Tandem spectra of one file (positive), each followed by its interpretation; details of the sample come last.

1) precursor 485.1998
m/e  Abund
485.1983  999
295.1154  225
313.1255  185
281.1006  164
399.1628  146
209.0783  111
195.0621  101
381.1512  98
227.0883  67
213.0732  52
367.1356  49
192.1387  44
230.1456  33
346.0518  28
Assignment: Likely formula C21H34O11 ([M+Na]+, ion C21H34NaO11+). Likely class: Carboxylic acids and derivatives. Estimated probability 0.97. tR 8.0 min.
Candidates for C21H34O11 [M+Na]+, with the chance of each: COC(=O)CC(C)OC(=O)CC(C)OC(=O)CC(C)OC(=O)CC(C)OC(=O)CC(C)O (in silico) 0.20; other 0.80
Assigned peaks: 195.0621 C8H12NaO4+; 209.0783 C9H14NaO4+; 213.0732 C8H14NaO5+; 227.0883 C9H16NaO5+; 281.1006 C12H18NaO6+; 295.1154 C13H20NaO6+; 313.1255 C13H22NaO7+; 346.0518 C11H15NaO11+•; 367.1356 C16H24NaO8+; 381.1512 C17H26NaO8+; 399.1628 C17H28NaO9+; 485.1983 C21H34NaO11+ (precursor)

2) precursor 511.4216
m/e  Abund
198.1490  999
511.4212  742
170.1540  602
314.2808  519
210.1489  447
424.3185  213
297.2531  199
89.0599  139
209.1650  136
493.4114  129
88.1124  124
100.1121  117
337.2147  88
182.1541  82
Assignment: Likely formula C28H54N4O4 ([M+H]+, ion C28H55N4O4+). Estimated probability 0.96. tR 8.1 min.
Candidates for C28H54N4O4 [M+H]+, with the chance of each: CCCCCNC(=O)CCCCC(=O)NCCCCCCNC(=O)CCCCC(=O)NCCCCC (in silico) 0.17; other 0.83
Assigned peaks: 88.1124 C5H14N+; 100.1121 C6H14N+; 170.1540 C10H20NO+; 182.1541 C11H20NO+; 198.1490 C11H20NO2+; 209.1650 C12H21N2O+; 210.1489 C12H20NO2+; 297.2531 C17H33N2O2+; 314.2808 C17H36N3O2+; 424.3185 C23H42N3O4+; 493.4114 C28H53N4O3+; 511.4212 C28H55N4O4+ (precursor)

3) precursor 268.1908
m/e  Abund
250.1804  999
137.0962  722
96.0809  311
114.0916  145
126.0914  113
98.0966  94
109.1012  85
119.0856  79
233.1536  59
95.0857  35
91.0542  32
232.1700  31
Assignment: Ion formula C15H26NO3+; adduct and structure open. Estimated probability 1.00. tR 8.0 min.
Candidates for C15H25NO3 [M+H]+, with the chance of each: 2-[1-[(2-oxoazepan-1-yl)methyl]cyclohexyl]acetic acid, O=C(O)CC1(CN2CCCCCC2=O)CCCCC1 0.28; other 0.72
Assigned peaks: 96.0809 C6H10N+; 98.0966 C6H12N+; 109.1012 C8H13+; 114.0916 C6H12NO+; 119.0856 C9H11+; 126.0914 C7H12NO+; 137.0962 C9H13O+; 233.1536 C15H21O2+; 250.1804 C15H24NO2+

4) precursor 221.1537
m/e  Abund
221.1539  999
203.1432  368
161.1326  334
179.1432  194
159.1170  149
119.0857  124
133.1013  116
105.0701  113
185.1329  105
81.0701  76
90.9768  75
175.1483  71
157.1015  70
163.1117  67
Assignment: Ion formula C14H21O2+; adduct and structure open. Estimated probability 0.99. tR 8.1 min.
Assigned peaks: 81.0701 C6H9+; 105.0701 C8H9+; 119.0857 C9H11+; 133.1013 C10H13+; 157.1015 C12H13+; 159.1170 C12H15+; 161.1326 C12H17+; 163.1117 C11H15O+; 175.1483 C13H19+; 179.1432 C12H19O+; 185.1329 C14H17+; 203.1432 C14H19O+; 221.1539 C14H21O2+ (precursor)

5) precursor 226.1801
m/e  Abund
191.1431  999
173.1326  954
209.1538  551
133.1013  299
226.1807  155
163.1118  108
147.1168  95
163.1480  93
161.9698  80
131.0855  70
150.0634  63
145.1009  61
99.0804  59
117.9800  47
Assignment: Ion formula C13H24NO2+; adduct and structure open. Estimated probability 1.00. tR 8.0 min.
Assigned peaks: 99.0804 C6H11O+; 131.0855 C10H11+; 133.1013 C10H13+; 145.1009 C11H13+; 147.1168 C11H15+; 163.1118 C11H15O+; 163.1480 C12H19+; 173.1326 C13H17+; 191.1431 C13H19O+; 209.1538 C13H21O2+; 226.1807 C13H24NO2+ (precursor)

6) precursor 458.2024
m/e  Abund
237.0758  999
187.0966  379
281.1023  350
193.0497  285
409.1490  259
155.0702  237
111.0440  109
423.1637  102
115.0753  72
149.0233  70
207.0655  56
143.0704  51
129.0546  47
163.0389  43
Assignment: Likely formula C21H28O10 ([M+NH4]+, ion C21H32NO10+). Estimated probability 0.87. tR 8.1 min.
Assigned peaks: 111.0440 C6H7O2+; 115.0753 C6H11O2+; 129.0546 C6H9O3+; 143.0704 C7H11O3+; 149.0233 C8H5O3+; 155.0702 C8H11O3+; 163.0389 C9H7O3+; 187.0966 C9H15O4+; 193.0497 C10H9O4+; 207.0655 C11H11O4+; 237.0758 C12H13O5+; 281.1023 C14H17O6+; 409.1490 C20H25O9+

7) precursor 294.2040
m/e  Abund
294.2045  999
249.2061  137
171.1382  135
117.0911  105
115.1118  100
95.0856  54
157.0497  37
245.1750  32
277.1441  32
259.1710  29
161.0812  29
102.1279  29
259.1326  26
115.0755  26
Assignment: Ion formula C15H29NNaO3+; adduct and structure open. Another ion of the same compound would help confirm this. Estimated probability 0.96. tR 8.1 min.
Assigned peaks: 95.0856 C7H11+; 102.1279 C6H16N+; 115.0755 C6H11O2+; 115.1118 C7H15O+; 117.0911 C6H13O2+; 171.1382 C10H19O2+; 294.2045 C15H29NNaO3+ (precursor)

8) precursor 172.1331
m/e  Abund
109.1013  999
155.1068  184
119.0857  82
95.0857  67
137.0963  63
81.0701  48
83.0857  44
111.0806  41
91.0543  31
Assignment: Ion formula C9H18NO2+; adduct and structure open. Estimated probability 1.00. tR 8.1 min.
Assigned peaks: 81.0701 C6H9+; 83.0857 C6H11+; 95.0857 C7H11+; 109.1013 C8H13+; 111.0806 C7H11O+; 119.0857 C9H11+; 137.0963 C9H13O+; 155.1068 C9H15O2+

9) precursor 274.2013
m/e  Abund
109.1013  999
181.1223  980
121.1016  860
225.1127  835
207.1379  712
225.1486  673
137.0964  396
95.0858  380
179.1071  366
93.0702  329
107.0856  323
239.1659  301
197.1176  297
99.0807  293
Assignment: Ion formula C14H28NO4+; adduct and structure open. Estimated probability 1.00. tR 8.1 min.
Assigned peaks: 93.0702 C7H9+; 95.0858 C7H11+; 99.0807 C6H11O+; 107.0856 C8H11+; 109.1013 C8H13+; 121.1016 C9H13+; 137.0964 C9H13O+; 179.1071 C11H15O2+; 181.1223 C11H17O2+; 197.1176 C11H17O3+; 207.1379 C13H19O2+; 225.1486 C13H21O3+

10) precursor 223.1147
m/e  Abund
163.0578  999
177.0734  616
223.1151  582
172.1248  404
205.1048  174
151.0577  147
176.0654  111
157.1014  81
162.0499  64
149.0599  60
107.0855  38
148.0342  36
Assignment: Likely formula C13H18OS ([M+H]+, ion C13H19OS+). Likely class: Thiophenols. Estimated probability 0.92. tR 8.1 min.
Assigned peaks: 151.0577 C9H11S+; 157.1014 C12H13+; 163.0578 C10H11S+; 172.1248 C13H16+•; 176.0654 C11H12S+•; 177.0734 C11H13S+; 205.1048 C13H17S+; 223.1151 C13H19OS+ (precursor)

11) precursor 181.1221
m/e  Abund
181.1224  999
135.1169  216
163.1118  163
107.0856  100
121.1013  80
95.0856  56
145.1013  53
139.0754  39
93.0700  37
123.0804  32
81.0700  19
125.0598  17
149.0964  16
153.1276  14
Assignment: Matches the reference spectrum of Dihydroactinidiolide. Formula C11H16O2, ion [M+H]+, structure CC1(C)CCCC2(C)OC(=O)C=C12. tR 8.0 min.
Assigned peaks: 81.0700 C6H9+; 93.0700 C7H9+; 95.0856 C7H11+; 107.0856 C8H11+; 121.1013 C9H13+; 123.0804 C8H11O+; 125.0598 C7H9O2+; 135.1169 C10H15+; 139.0754 C8H11O2+; 145.1013 C11H13+; 153.1276 C10H17O+; 163.1118 C11H15O+; 181.1224 C11H17O2+ (precursor)

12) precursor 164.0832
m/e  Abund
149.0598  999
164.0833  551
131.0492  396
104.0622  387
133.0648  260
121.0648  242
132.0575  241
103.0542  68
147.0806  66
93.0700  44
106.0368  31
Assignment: Formula only (level 4): ion C10H12O2+; adduct uncertain. tR 8.1 min.
Assigned peaks: 93.0700 C7H9+; 103.0542 C8H7+; 104.0622 C8H8+•; 121.0648 C8H9O+; 131.0492 C9H7O+; 132.0575 C9H8O+•; 133.0648 C9H9O+; 147.0806 C10H11O+; 149.0598 C9H9O2+; 164.0833 C10H12O2+ (precursor)

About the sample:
Source given for the study: environmental samples
Acquired on: Q Exactive
Study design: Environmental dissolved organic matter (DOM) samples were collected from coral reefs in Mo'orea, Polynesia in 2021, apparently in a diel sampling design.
Material: reef water dissolved organic matter
Setting: coral reef
Dataset: Moorea2021 Diel PearlJam Recharge
